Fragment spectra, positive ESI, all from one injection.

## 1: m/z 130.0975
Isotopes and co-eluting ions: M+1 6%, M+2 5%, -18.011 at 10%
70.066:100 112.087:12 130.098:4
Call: Likely formula C5H11N3O ([M+H]+, ion C5H12N3O+). (p = 0.88). tR 2.0 min. Energy setting: 57.
Peaks: 130.098 C5H12N3O+ (precursor) | 112.087 C5H10N3+ (H2O lost) | 70.066 C4H8N+ (CH4N2O lost)
Possible structures for C5H11N3O [M+H]+ (probability): 4-guanidinobutanal, N=C(N)NCCCC=O: 30% | 2-hydroxypyrrolidine-1-carboximidamide, N=C(N)N1CCCC1O: 15% | none of these: 55%

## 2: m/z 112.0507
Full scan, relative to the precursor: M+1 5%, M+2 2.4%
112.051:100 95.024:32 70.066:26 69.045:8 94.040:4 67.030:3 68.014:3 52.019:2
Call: Composition C4H6N3O+; not identified further. Likely class: Diazines. Possibly formed in the source. (p = 1.00). tR 2.0 min. Energy setting: 57.
Peaks: 112.051 C4H6N3O+ (precursor) | 95.024 C4H3N2O+ (NH3 lost) | 94.040 C4H4N3+ (H2O lost) | 69.045 C3H5N2+ (HNCO lost) | 68.014 C3H2NO+ (CH4N2 lost) | 67.030 C3H3N2+ (CH3NO lost) | 52.019 C3H2N+ (CH4N2O lost)

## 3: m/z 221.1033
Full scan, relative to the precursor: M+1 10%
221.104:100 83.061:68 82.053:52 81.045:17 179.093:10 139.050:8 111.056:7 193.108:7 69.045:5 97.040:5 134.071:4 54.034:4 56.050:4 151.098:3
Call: Likely formula C10H12N4O2 ([M+H]+, ion C10H13N4O2+). (p = 0.84). tR 2.2 min. Energy setting: 57.
Peaks: 221.104 C10H13N4O2+ (precursor) | 193.108 C9H13N4O+ (CO lost) | 179.093 C8H11N4O+ (C2H2O lost) | 151.098 C7H11N4+ (C3H2O2 lost) | 139.050 C6H7N2O2+ (C4H6N2 lost) | 134.071 C7H8N3+ (C3H5NO2 lost) | 111.056 C5H7N2O+ | 97.040 C4H5N2O+ | 83.061 C4H7N2+ | 81.045 C4H5N2+ | 69.045 C3H5N2+ | 56.050 C3H6N+ | 54.034 C3H4N+

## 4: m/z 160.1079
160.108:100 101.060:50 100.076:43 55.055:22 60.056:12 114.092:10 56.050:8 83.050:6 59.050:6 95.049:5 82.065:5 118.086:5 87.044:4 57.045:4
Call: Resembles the [M+H]+ spectrum of 4-guanidinobutanoic acid (NC(N)=NCCCC(=O)O, m/z 146.0924); the precursor differs by +CH2. Likely C6H13N3O2, observed as [M+H]+. The formula is firmer than the structure. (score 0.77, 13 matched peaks). tR 2.3 min. Energy setting: 57.
Peaks: 160.108 C6H14N3O2+ (precursor) | 118.086 C5H12NO2+ (CH2N2 lost) | 101.060 C5H9O2+ (CH5N3 lost) | 100.076 C5H10NO+ (CH4N2O lost) | 87.044 C4H7O2+ (C2H7N3 lost) | 83.050 C5H7O+ (CH7N3O lost) | 82.065 C5H8N+ (CH6N2O2 lost) | 59.050 C3H7O+ | 57.045 C2H5N2+ | 56.050 C3H6N+ | 55.055 C4H7+

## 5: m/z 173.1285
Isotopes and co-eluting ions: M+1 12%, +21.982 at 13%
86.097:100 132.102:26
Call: Composition C8H17N2O2+; not identified further. Likely class: Carboxylic acids and derivatives. Possibly formed in the source. (p = 0.98). tR 2.3 min. Energy setting: 57.
Peaks: 132.102 C6H14NO2+ (C2H3N lost) | 86.097 C5H12N+ (C3H5NO2 lost)

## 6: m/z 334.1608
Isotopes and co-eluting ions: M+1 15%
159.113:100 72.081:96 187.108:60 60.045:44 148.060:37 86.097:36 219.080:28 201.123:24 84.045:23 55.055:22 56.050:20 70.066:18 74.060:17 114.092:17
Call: Likely formula C13H23N3O7 ([M+H]+, ion C13H24N3O7+). (p = 0.99). tR 2.8 min. Energy setting: 57.
Peaks: 201.123 C9H17N2O3+ | 187.108 C8H15N2O3+ | 159.113 C7H15N2O2+ | 148.060 C5H10NO4+ | 114.092 C6H12NO+ | 86.097 C5H12N+ | 84.045 C4H6NO+ | 74.060 C3H8NO+ | 72.081 C4H10N+ | 70.066 C4H8N+ | 60.045 C2H6NO+ | 56.050 C3H6N+ | 55.055 C4H7+
Possible structures for C13H23N3O7 [M+H]+ (probability): Val-Ser-Glu, CC(C)C(N)C(=O)NC(CO)C(=O)NC(CCC(=O)O)C(=O)O: 44% | none of these: 56%

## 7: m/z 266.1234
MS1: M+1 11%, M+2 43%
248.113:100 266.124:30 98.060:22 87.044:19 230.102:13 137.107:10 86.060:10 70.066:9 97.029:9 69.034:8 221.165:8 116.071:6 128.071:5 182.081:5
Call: Composition C10H20NO7+; not identified further. (p = 1.00). tR 2.8 min. Energy setting: 57.
Peaks: 266.124 C10H20NO7+ (precursor) | 248.113 C10H18NO6+ (H2O lost) | 230.102 C10H16NO5+ (2 H2O lost) | 182.081 C9H12NO3+ (CH8O4 lost) | 128.071 C6H10NO2+ | 116.071 C5H10NO2+ | 98.060 C5H8NO+ | 97.029 C5H5O2+ | 87.044 C4H7O2+ | 86.060 C4H8NO+ | 70.066 C4H8N+ | 69.034 C4H5O+

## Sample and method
Mass spectrometer: Thermo Q Exactive HF hybrid Orbitrap
This injection: material: bacterial growth medium; medium: Brain Heart Infusion; treatment: Trihexyphenidylhydrochloride; dose: 20 µM; run type: medium control; chromatography: HILIC; ACQUITY UPLC BEH Amide (150 x 2.1mm,1.7um)
Data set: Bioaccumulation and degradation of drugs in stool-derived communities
